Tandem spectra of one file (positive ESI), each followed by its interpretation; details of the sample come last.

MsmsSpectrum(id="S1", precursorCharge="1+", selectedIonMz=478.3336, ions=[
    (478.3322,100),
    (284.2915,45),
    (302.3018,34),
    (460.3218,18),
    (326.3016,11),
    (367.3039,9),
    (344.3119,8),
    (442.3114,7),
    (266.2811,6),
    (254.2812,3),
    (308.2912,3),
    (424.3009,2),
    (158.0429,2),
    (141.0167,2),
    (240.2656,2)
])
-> Ion C24H48NO8+, likely [M+H]+ of C24H47NO8; structure open. Confidence 0.95. RT = 507 s.
Annotated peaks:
  141.0167: C6H5O4+
  158.0429: C6H8NO4+
  240.2656: C16H34N+
  254.2812: C17H36N+
  266.2811: C18H36N+
  284.2915: C18H38NO+
  302.3018: C18H40NO2+
  308.2912: C20H38NO+
  326.3016: C20H40NO2+
  344.3119: C20H42NO3+
  424.3009: C24H42NO5+ (loss of 3 H2O)
  442.3114: C24H44NO6+ (loss of 2 H2O)
  460.3218: C24H46NO7+ (loss of H2O)
  478.3322: precursor

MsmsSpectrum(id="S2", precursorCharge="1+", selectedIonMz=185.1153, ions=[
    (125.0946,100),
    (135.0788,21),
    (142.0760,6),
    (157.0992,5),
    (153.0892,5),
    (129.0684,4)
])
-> The ion is C10H17O3+. Confidence 0.98. RT = 489 s.
Annotated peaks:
  125.0946: C8H13O+ (loss of C2H4O2)
  135.0788: C9H11O+ (loss of CH6O2)
  153.0892: C9H13O2+ (loss of CH4O)

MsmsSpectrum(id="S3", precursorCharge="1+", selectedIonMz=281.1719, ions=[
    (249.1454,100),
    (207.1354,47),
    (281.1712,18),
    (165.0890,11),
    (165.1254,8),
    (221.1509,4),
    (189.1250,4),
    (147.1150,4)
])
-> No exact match. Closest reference: Methyl jasmonate, CCC=CCC1C(=O)CCC1CC(=O)OC ([M+H]+ 225.1485), shifted by +56.0262 (+C3H4O). That gives C16H24O4 ([M+H]+). The scaffold is a hypothesis. RT = 512 s.
Annotated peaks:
  147.1150: C11H15+
  165.0890: C10H13O2+
  165.1254: C11H17O+
  189.1250: C13H17O+ (loss of C3H8O3)
  207.1354: C13H19O2+ (loss of C3H6O2)
  221.1509: C14H21O2+ (loss of C2H4O2)
  249.1454: C15H21O3+ (loss of CH4O)
  281.1712: precursor

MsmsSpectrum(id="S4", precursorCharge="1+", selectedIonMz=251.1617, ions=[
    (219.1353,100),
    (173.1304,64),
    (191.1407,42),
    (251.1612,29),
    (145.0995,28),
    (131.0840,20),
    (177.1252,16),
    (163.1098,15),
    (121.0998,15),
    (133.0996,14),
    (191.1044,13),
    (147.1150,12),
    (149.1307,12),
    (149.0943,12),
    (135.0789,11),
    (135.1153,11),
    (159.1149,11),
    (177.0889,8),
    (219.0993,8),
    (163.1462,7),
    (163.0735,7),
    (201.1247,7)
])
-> The ion is C15H23O3+. Confidence 1.00. RT = 512 s.
Annotated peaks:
  121.0998: C9H13+
  131.0840: C10H11+
  133.0996: C10H13+
  135.0789: C9H11O+
  135.1153: C10H15+
  145.0995: C11H13+
  147.1150: C11H15+
  149.0943: C10H13O+
  149.1307: C11H17+
  159.1149: C12H15+ (loss of C3H8O3)
  163.0735: C10H11O2+ (loss of C5H12O)
  163.1098: C11H15O+ (loss of C4H8O2)
  163.1462: C12H19+ (loss of C3H4O3)
  173.1304: C13H17+ (loss of C2H6O3)
  177.0889: C11H13O2+ (loss of C4H10O)
  177.1252: C12H17O+ (loss of C3H6O2)
  191.1044: C12H15O2+ (loss of C3H8O)
  191.1407: C13H19O+ (loss of C2H4O2)
  201.1247: C14H17O+ (loss of CH6O2)
  219.1353: C14H19O2+ (loss of CH4O)
  251.1612: precursor

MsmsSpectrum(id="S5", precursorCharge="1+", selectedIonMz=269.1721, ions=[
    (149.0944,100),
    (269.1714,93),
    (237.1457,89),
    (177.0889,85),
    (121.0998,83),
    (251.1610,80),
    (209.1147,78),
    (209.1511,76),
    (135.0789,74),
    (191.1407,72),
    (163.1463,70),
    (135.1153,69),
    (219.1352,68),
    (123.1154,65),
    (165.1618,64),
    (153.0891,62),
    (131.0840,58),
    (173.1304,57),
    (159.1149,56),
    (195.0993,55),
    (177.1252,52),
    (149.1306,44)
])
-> The ion is C15H25O4+. Confidence 0.99. RT = 501 s.
Annotated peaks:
  121.0998: C9H13+
  123.1154: C9H15+
  131.0840: C10H11+
  135.0789: C9H11O+
  135.1153: C10H15+
  149.0944: C10H13O+
  149.1306: C11H17+
  153.0891: C9H13O2+
  159.1149: C12H15+
  163.1463: C12H19+
  165.1618: C12H21+
  173.1304: C13H17+ (loss of C2H8O4)
  177.1252: C12H17O+ (loss of C3H8O3)
  191.1407: C13H19O+ (loss of C2H6O3)
  195.0993: C11H15O3+ (loss of C4H10O)
  209.1147: C12H17O3+ (loss of C3H8O)
  209.1511: C13H21O2+ (loss of C2H4O2)
  219.1352: C14H19O2+ (loss of CH6O2)
  237.1457: C14H21O3+ (loss of CH4O)
  251.1610: C15H23O3+ (loss of H2O)
  269.1714: precursor

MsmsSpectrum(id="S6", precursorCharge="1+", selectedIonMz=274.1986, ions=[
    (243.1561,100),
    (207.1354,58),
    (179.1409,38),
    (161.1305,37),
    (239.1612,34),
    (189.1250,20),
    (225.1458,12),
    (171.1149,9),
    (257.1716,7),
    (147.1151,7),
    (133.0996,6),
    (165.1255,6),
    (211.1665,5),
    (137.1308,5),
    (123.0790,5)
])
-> The ion is C14H28NO4+. Confidence 1.00. RT = 510 s.
Annotated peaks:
  123.0790: C8H11O+
  133.0996: C10H13+
  137.1308: C10H17+
  147.1151: C11H15+
  161.1305: C12H17+
  165.1255: C11H17O+
  171.1149: C13H15+
  179.1409: C12H19O+ (loss of C2H9NO3)
  189.1250: C13H17O+ (loss of CH11NO3)
  207.1354: C13H19O2+ (loss of CH9NO2)
  211.1665: C13H23O2+ (loss of CH5NO2)
  225.1458: C13H21O3+ (loss of CH7NO)
  239.1612: C14H23O3+ (loss of H2O + NH3)
  243.1561: C13H23O4+ (loss of CH5N)
  257.1716: C14H25O4+ (loss of NH3)

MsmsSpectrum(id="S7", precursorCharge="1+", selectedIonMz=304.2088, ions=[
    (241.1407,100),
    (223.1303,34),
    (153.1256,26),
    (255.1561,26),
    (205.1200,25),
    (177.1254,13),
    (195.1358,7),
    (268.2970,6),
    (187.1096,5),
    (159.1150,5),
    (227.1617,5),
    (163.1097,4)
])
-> Ion C15H30NO5+, likely [M+NH4]+ of C15H26O5; structure open. Confidence 0.96. RT = 503 s.
Annotated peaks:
  153.1256: C10H17O+
  159.1150: C12H15+
  163.1097: C11H15O+
  177.1254: C12H17O+
  187.1096: C13H15O+
  195.1358: C12H19O2+
  205.1200: C13H17O2+ (loss of C2H13NO3)
  223.1303: C13H19O3+ (loss of C2H11NO2)
  227.1617: C13H23O3+ (loss of C2H7NO2)
  241.1407: C13H21O4+ (loss of C2H9NO)
  255.1561: C14H23O4+ (loss of CH7NO)

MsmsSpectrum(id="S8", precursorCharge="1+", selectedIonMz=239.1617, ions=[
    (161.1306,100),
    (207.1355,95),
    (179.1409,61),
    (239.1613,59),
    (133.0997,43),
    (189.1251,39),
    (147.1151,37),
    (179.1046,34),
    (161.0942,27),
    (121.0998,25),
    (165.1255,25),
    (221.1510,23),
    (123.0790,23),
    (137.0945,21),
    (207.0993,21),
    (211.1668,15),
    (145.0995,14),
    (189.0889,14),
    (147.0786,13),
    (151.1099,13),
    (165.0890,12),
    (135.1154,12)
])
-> The ion is C14H23O3+. Confidence 1.00. RT = 493 s.
Annotated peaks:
  121.0998: C9H13+
  123.0790: C8H11O+
  133.0997: C10H13+
  135.1154: C10H15+
  137.0945: C9H13O+
  145.0995: C11H13+ (loss of C3H10O3)
  147.1151: C11H15+ (loss of C3H8O3)
  151.1099: C10H15O+ (loss of C4H8O2)
  161.0942: C11H13O+ (loss of C3H10O2)
  161.1306: C12H17+ (loss of C2H6O3)
  165.0890: C10H13O2+ (loss of C4H10O)
  165.1255: C11H17O+ (loss of C3H6O2)
  179.1046: C11H15O2+ (loss of C3H8O)
  179.1409: C12H19O+ (loss of C2H4O2)
  189.1251: C13H17O+ (loss of CH6O2)
  207.1355: C13H19O2+ (loss of CH4O)
  211.1668: C13H23O2+ (loss of CO)
  221.1510: C14H21O2+ (loss of H2O)
  239.1613: precursor

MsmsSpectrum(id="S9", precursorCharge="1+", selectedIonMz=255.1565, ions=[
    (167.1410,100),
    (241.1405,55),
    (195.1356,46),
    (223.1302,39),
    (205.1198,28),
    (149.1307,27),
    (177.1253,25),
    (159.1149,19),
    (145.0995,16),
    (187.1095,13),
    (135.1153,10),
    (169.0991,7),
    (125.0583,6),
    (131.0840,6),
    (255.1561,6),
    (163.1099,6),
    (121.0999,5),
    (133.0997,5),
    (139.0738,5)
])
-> The ion is C14H23O4+. May be an in-source fragment. Confidence 1.00. RT = 516 s.
Annotated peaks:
  121.0999: C9H13+
  125.0583: C7H9O2+
  131.0840: C10H11+
  133.0997: C10H13+
  135.1153: C10H15+
  139.0738: C8H11O2+
  145.0995: C11H13+
  149.1307: C11H17+
  159.1149: C12H15+ (loss of C2H8O4)
  163.1099: C11H15O+ (loss of C3H8O3)
  167.1410: C11H19O+ (loss of C3H4O3)
  169.0991: C13H13+ (loss of CH10O4)
  177.1253: C12H17O+ (loss of C2H6O3)
  187.1095: C13H15O+ (loss of CH8O3)
  195.1356: C12H19O2+ (loss of C2H4O2)
  205.1198: C13H17O2+ (loss of CH6O2)
  223.1302: C13H19O3+ (loss of CH4O)
  241.1405: C13H21O4+ (loss of CH2)
  255.1561: precursor

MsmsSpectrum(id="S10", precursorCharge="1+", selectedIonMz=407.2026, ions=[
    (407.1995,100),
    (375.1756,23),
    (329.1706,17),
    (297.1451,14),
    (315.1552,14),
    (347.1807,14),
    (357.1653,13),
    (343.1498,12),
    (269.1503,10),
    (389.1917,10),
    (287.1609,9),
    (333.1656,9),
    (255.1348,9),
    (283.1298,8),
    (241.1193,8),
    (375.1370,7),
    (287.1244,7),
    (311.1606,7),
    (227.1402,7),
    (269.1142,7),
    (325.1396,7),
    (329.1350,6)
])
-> Ion C22H31O7+, likely [M+H]+ of C22H30O7; structure open. Confidence 0.96. RT = 516 s.
Annotated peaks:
  227.1402: C16H19O+
  241.1193: C16H17O2+
  255.1348: C17H19O2+
  269.1503: C18H21O2+
  287.1244: C17H19O4+
  287.1609: C18H23O3+
  297.1451: C19H21O3+
  311.1606: C20H23O3+ (loss of C2H8O4)
  315.1552: C19H23O4+ (loss of C3H8O3)
  325.1396: C20H21O4+ (loss of C2H10O3)
  329.1350: C19H21O5+ (loss of C3H10O2)
  329.1706: C20H25O4+ (loss of C2H6O3)
  333.1656: C19H25O5+ (loss of C3H6O2)
  343.1498: C20H23O5+ (loss of C2H8O2)
  347.1807: C20H27O5+ (loss of C2H4O2)
  357.1653: C21H25O5+ (loss of CH6O2)
  375.1756: C21H27O6+ (loss of CH4O)
  389.1917: C22H29O6+ (loss of H2O)
  407.1995: precursor

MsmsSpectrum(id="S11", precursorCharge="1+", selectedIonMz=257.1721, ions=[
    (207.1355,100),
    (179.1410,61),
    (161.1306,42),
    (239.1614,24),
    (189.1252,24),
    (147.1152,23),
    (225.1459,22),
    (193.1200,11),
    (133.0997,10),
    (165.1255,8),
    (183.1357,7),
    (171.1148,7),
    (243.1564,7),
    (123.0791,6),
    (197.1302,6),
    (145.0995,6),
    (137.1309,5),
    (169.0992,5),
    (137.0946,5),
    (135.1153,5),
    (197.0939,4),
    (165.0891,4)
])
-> The ion is C14H25O4+. Confidence 1.00. RT = 499 s.
Annotated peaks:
  123.0791: C8H11O+
  133.0997: C10H13+
  135.1153: C10H15+
  137.0946: C9H13O+
  137.1309: C10H17+
  145.0995: C11H13+
  147.1152: C11H15+
  161.1306: C12H17+ (loss of C2H8O4)
  165.1255: C11H17O+ (loss of C3H8O3)
  169.0992: C13H13+ (loss of CH12O4)
  171.1148: C13H15+ (loss of CH10O4)
  179.1410: C12H19O+ (loss of C2H6O3)
  183.1357: C11H19O2+ (loss of C3H6O2)
  189.1252: C13H17O+ (loss of CH8O3)
  193.1200: C12H17O2+ (loss of C2H8O2)
  207.1355: C13H19O2+ (loss of CH6O2)
  225.1459: C13H21O3+ (loss of CH4O)
  239.1614: C14H23O3+ (loss of H2O)
  243.1564: C13H23O4+ (loss of CH2)

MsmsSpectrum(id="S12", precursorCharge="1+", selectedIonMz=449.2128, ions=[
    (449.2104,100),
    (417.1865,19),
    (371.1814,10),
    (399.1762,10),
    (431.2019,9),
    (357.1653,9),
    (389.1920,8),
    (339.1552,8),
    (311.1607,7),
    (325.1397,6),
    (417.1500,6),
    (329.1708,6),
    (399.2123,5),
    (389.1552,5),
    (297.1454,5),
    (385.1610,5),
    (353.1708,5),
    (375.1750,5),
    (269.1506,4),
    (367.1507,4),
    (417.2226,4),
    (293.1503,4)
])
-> Ion C24H33O8+, likely [M+H]+ of C24H32O8; structure open. Confidence 0.87. RT = 497 s.
Annotated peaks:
  269.1506: C18H21O2+
  297.1454: C19H21O3+
  311.1607: C20H23O3+
  329.1708: C20H25O4+
  339.1552: C21H23O4+
  353.1708: C22H25O4+ (loss of C2H8O4)
  357.1653: C21H25O5+ (loss of C3H8O3)
  367.1507: C22H23O5+ (loss of C2H10O3)
  371.1814: C22H27O5+ (loss of C2H6O3)
  375.1750: C21H27O6+ (loss of C3H6O2)
  385.1610: C22H25O6+ (loss of C2H8O2)
  389.1552: C21H25O7+ (loss of C3H8O)
  389.1920: C22H29O6+ (loss of C2H4O2)
  399.1762: C23H27O6+ (loss of CH6O2)
  417.1865: C23H29O7+ (loss of CH4O)
  431.2019: C24H31O7+ (loss of H2O)
  449.2104: precursor

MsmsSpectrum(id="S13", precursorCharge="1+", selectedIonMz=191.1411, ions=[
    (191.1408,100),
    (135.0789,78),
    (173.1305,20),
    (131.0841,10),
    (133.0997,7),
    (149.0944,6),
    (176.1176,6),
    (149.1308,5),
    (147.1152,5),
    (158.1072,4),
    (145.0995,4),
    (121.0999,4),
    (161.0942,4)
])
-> The ion is C13H19O+. Confidence 1.00. RT = 506 s.
Annotated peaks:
  121.0999: C9H13+ (loss of C4H6O)
  131.0841: C10H11+ (loss of C3H8O)
  133.0997: C10H13+ (loss of C3H6O)
  135.0789: C9H11O+ (loss of C4H8)
  145.0995: C11H13+ (loss of C2H6O)
  147.1152: C11H15+ (loss of C2H4O)
  149.0944: C10H13O+ (loss of C3H6)
  149.1308: C11H17+ (loss of C2H2O)
  161.0942: C11H13O+ (loss of C2H6)
  173.1305: C13H17+ (loss of H2O)
  191.1408: precursor

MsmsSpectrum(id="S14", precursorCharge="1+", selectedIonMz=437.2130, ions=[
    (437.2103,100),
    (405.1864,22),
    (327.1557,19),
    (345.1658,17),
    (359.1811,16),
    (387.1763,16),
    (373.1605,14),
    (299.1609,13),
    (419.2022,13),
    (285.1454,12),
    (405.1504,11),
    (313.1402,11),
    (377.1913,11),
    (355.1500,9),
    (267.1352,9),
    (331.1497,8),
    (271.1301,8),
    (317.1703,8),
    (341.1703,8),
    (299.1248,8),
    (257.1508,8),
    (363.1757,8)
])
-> The ion is C23H33O8+. Confidence 0.98. RT = 500 s.
Annotated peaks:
  257.1508: C17H21O2+
  271.1301: C17H19O3+
  285.1454: C18H21O3+
  299.1609: C19H23O3+
  317.1703: C19H25O4+
  327.1557: C20H23O4+
  331.1497: C19H23O5+
  341.1703: C21H25O4+ (loss of C2H8O4)
  345.1658: C20H25O5+ (loss of C3H8O3)
  355.1500: C21H23O5+ (loss of C2H10O3)
  359.1811: C21H27O5+ (loss of C2H6O3)
  363.1757: C20H27O6+ (loss of C3H6O2)
  373.1605: C21H25O6+ (loss of C2H8O2)
  377.1913: C21H29O6+ (loss of C2H4O2)
  387.1763: C22H27O6+ (loss of CH6O2)
  405.1864: C22H29O7+ (loss of CH4O)
  419.2022: C23H31O7+ (loss of H2O)
  437.2103: precursor

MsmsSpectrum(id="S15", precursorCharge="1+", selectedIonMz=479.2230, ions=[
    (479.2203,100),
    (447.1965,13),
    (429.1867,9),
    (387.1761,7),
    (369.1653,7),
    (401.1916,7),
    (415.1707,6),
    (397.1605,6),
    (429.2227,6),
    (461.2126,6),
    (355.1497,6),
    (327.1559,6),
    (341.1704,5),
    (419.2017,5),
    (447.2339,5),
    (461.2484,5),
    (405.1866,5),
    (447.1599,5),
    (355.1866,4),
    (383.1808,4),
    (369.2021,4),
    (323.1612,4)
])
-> Tentative composition C25H35O9+. Confidence 0.83. RT = 503 s.
Annotated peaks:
  327.1559: C20H23O4+
  341.1704: C21H25O4+
  355.1866: C22H27O4+
  369.1653: C22H25O5+
  369.2021: C23H29O4+
  383.1808: C23H27O5+ (loss of C2H8O4)
  387.1761: C22H27O6+ (loss of C3H8O3)
  397.1605: C23H25O6+ (loss of C2H10O3)
  401.1916: C23H29O6+ (loss of C2H6O3)
  405.1866: C22H29O7+ (loss of C3H6O2)
  415.1707: C23H27O7+ (loss of C2H8O2)
  419.2017: C23H31O7+ (loss of C2H4O2)
  429.1867: C24H29O7+ (loss of CH6O2)
  447.1965: C24H31O8+ (loss of CH4O)
  461.2126: C25H33O8+ (loss of H2O)
  479.2203: precursor

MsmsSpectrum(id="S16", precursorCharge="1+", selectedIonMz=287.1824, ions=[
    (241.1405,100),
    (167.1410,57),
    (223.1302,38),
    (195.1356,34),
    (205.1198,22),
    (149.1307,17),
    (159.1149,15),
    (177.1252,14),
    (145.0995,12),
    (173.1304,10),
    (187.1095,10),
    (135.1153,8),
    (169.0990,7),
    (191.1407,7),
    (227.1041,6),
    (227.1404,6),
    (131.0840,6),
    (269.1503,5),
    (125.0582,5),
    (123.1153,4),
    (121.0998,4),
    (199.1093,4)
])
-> Ion C15H27O5+, likely [M+H]+ of C15H26O5; structure open. Confidence 0.98. RT = 517 s.
Annotated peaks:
  121.0998: C9H13+
  123.1153: C9H15+
  125.0582: C7H9O2+
  131.0840: C10H11+
  135.1153: C10H15+
  145.0995: C11H13+
  149.1307: C11H17+
  159.1149: C12H15+
  167.1410: C11H19O+
  169.0990: C13H13+
  173.1304: C13H17+
  177.1252: C12H17O+
  187.1095: C13H15O+
  191.1407: C13H19O+ (loss of C2H8O4)
  195.1356: C12H19O2+ (loss of C3H8O3)
  199.1093: C14H15O+ (loss of CH12O4)
  205.1198: C13H17O2+ (loss of C2H10O3)
  223.1302: C13H19O3+ (loss of C2H8O2)
  241.1405: C13H21O4+ (loss of C2H6O)

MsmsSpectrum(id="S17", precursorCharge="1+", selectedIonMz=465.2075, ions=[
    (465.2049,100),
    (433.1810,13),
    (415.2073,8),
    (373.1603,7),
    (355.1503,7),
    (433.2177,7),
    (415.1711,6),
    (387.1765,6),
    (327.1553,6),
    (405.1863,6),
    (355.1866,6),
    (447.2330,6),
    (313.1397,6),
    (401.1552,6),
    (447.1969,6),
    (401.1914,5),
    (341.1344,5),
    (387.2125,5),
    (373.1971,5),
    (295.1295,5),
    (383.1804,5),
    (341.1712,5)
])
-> Ion C24H33O9+, likely [M+H]+ of C24H32O9; structure open. Confidence 0.86. RT = 497 s.
Annotated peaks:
  313.1397: C19H21O4+
  327.1553: C20H23O4+
  341.1712: C21H25O4+
  355.1503: C21H23O5+
  355.1866: C22H27O4+
  373.1603: C21H25O6+ (loss of C3H8O3)
  373.1971: C22H29O5+ (loss of C2H4O4)
  383.1804: C23H27O5+ (loss of CH6O4)
  387.1765: C22H27O6+ (loss of C2H6O3)
  387.2125: C23H31O5+ (loss of CH2O4)
  401.1552: C22H25O7+ (loss of C2H8O2)
  401.1914: C23H29O6+ (loss of CH2O2 + H2O)
  405.1863: C22H29O7+ (loss of C2H4O2)
  415.1711: C23H27O7+ (loss of CH6O2)
  433.1810: C23H29O8+ (loss of CH4O)
  447.1969: C24H31O8+ (loss of H2O)
  465.2049: precursor

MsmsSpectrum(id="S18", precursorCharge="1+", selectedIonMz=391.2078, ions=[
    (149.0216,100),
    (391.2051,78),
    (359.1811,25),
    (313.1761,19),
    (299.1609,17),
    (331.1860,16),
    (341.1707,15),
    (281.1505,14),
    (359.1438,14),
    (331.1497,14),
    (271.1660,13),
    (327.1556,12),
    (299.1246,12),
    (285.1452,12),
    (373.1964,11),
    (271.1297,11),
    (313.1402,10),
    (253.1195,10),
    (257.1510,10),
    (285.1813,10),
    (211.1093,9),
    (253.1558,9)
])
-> The ion is C22H31O6+. Confidence 1.00. RT = 517 s.
Annotated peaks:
  149.0216: C8H5O3+
  211.1093: C15H15O+
  253.1558: C18H21O+
  257.1510: C17H21O2+
  271.1297: C17H19O3+
  271.1660: C18H23O2+
  281.1505: C19H21O2+
  285.1452: C18H21O3+
  285.1813: C19H25O2+
  299.1609: C19H23O3+ (loss of C3H8O3)
  313.1402: C19H21O4+ (loss of C3H10O2)
  313.1761: C20H25O3+ (loss of C2H6O3)
  327.1556: C20H23O4+ (loss of C2H8O2)
  331.1497: C19H23O5+ (loss of C3H8O)
  331.1860: C20H27O4+ (loss of C2H4O2)
  341.1707: C21H25O4+ (loss of CH6O2)
  359.1811: C21H27O5+ (loss of CH4O)
  373.1964: C22H29O5+ (loss of H2O)
  391.2051: precursor

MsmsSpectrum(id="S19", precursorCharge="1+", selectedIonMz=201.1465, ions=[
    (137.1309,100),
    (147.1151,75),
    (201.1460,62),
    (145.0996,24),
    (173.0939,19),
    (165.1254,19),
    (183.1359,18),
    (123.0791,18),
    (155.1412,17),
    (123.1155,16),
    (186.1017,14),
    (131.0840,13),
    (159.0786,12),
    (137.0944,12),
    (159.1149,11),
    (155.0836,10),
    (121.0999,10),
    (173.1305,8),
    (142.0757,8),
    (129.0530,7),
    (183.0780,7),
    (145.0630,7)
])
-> The ion is C11H21O3+. Confidence 1.00. RT = 507 s.
Annotated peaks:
  121.0999: C9H13+ (loss of C2H8O3)
  123.0791: C8H11O+ (loss of C3H10O2)
  123.1155: C9H15+ (loss of C2H6O3)
  129.0530: C6H9O3+ (loss of C5H12)
  131.0840: C10H11+ (loss of CH10O3)
  137.0944: C9H13O+ (loss of C2H8O2)
  137.1309: C10H17+ (loss of CH2O2 + H2O)
  147.1151: C11H15+ (loss of 3 H2O)
  155.1412: C10H19O+ (loss of CH2O2)
  165.1254: C11H17O+ (loss of 2 H2O)
  183.1359: C11H19O2+ (loss of H2O)
  201.1460: precursor

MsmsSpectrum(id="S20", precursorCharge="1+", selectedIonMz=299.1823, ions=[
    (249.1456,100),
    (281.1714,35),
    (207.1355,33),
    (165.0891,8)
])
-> The ion is C16H27O5+. Confidence 1.00. RT = 513 s.
Annotated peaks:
  165.0891: C10H13O2+
  207.1355: C13H19O2+ (loss of C3H8O3)
  249.1456: C15H21O3+ (loss of CH6O2)
  281.1714: C16H25O4+ (loss of H2O)

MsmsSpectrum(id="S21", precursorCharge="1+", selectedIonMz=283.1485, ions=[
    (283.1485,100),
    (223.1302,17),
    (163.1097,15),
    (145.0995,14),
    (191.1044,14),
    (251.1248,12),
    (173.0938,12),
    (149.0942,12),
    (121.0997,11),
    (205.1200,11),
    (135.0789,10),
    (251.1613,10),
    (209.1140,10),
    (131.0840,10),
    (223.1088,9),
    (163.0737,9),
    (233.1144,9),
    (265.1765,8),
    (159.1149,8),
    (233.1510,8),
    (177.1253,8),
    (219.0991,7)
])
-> The ion is C13H24NaO5+. Another ion of the same compound would help confirm this. Confidence 0.97. RT = 491 s.
Annotated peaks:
  121.0997: C9H13+
  131.0840: C10H11+
  135.0789: C9H11O+
  145.0995: C11H13+
  149.0942: C10H13O+
  159.1149: C12H15+
  163.0737: C10H11O2+
  163.1097: C11H15O+
  173.0938: C12H13O+
  177.1253: C12H17O+
  191.1044: C12H15O2+ (loss of CH9NaO3)
  205.1200: C13H17O2+ (loss of H7NaO3)
  209.1140: C12H17O3+ (loss of CH7NaO2)
  223.1302: C13H19O3+ (loss of H5NaO2)
  283.1485: precursor

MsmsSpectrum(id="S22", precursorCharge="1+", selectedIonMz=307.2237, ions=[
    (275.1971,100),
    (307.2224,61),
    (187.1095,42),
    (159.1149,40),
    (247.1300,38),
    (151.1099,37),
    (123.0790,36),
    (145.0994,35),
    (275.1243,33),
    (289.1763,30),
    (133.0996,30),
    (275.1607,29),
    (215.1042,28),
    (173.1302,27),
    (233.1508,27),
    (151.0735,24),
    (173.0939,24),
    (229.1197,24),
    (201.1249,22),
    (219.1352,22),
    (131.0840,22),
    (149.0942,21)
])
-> The ion is C19H31O3+. Confidence 0.99. RT = 493 s.
Annotated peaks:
  123.0790: C8H11O+
  131.0840: C10H11+
  133.0996: C10H13+
  145.0994: C11H13+
  149.0942: C10H13O+
  151.0735: C9H11O2+
  151.1099: C10H15O+
  159.1149: C12H15+
  173.1302: C13H17+
  219.1352: C14H19O2+ (loss of C5H12O)
  233.1508: C15H21O2+ (loss of C4H10O)
  275.1971: C18H27O2+ (loss of CH4O)
  307.2224: precursor

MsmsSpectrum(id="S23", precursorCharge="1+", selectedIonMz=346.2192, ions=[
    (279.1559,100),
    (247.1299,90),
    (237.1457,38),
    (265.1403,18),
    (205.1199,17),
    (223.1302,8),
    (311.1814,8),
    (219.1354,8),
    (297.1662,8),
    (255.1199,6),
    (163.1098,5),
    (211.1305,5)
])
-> Ion C17H32NO6+, likely [M+NH4]+ of C17H28O6; structure open. Confidence 0.98. RT = 486 s.
Annotated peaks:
  163.1098: C11H15O+
  211.1305: C12H19O3+
  219.1354: C14H19O2+
  237.1457: C14H21O3+
  247.1299: C15H19O3+ (loss of C2H13NO3)
  265.1403: C15H21O4+ (loss of C2H11NO2)
  279.1559: C16H23O4+ (loss of CH9NO2)
  297.1662: C16H25O5+ (loss of CH7NO)
  311.1814: C17H27O5+ (loss of H2O + NH3)

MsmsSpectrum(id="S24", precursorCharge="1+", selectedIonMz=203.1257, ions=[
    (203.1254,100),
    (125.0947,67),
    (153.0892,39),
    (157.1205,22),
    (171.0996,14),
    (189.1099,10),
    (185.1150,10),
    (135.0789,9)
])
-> The ion is C10H19O4+. May be an in-source fragment. Confidence 1.00. RT = 489 s.
Annotated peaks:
  125.0947: C8H13O+ (loss of C2H6O3)
  135.0789: C9H11O+ (loss of CH8O3)
  153.0892: C9H13O2+ (loss of CH6O2)
  157.1205: C9H17O2+ (loss of CH2O2)
  171.0996: C9H15O3+ (loss of CH4O)
  185.1150: C10H17O3+ (loss of H2O)
  189.1099: C9H17O4+ (loss of CH2)
  203.1254: precursor

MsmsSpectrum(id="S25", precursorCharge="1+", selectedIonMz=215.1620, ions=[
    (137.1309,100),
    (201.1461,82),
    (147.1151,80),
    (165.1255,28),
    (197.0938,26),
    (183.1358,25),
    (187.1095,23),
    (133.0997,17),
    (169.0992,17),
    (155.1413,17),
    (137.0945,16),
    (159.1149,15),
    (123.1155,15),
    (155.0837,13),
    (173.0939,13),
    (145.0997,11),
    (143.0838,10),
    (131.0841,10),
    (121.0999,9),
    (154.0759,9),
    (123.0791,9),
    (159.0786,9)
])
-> Ion C12H23O3+, likely [M+H]+ of C12H22O3; structure open. Confidence 0.98. RT = 507 s.
Annotated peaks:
  121.0999: C9H13+ (loss of C3H10O3)
  123.1155: C9H15+ (loss of C3H8O3)
  131.0841: C10H11+ (loss of C2H12O3)
  133.0997: C10H13+ (loss of C2H10O3)
  137.0945: C9H13O+ (loss of C3H10O2)
  137.1309: C10H17+ (loss of C2H6O3)
  145.0997: C11H13+ (loss of CH10O3)
  147.1151: C11H15+ (loss of CH8O3)
  155.1413: C10H19O+ (loss of C2H4O2)
  165.1255: C11H17O+ (loss of CH6O2)
  183.1358: C11H19O2+ (loss of CH4O)
  201.1461: C11H21O3+ (loss of CH2)

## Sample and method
Acquired on: Orbitrap Fusion
Preparation in this study: Positive mode LC-MS/MS on an Orbitrap Fusion; MS2 acquisition.
Study design: Interlaboratory comparison of LC-MS profiling of marine dissolved organic matter and algal extracts. Samples include algal extract alone, a marine DOM matrix, and mixtures of algal extract with the matrix at different proportions.
Method: positive mode, MS2, Orbitrap Fusion
Dataset: DOM Interlab-LCMS 2021 - lab20
Repository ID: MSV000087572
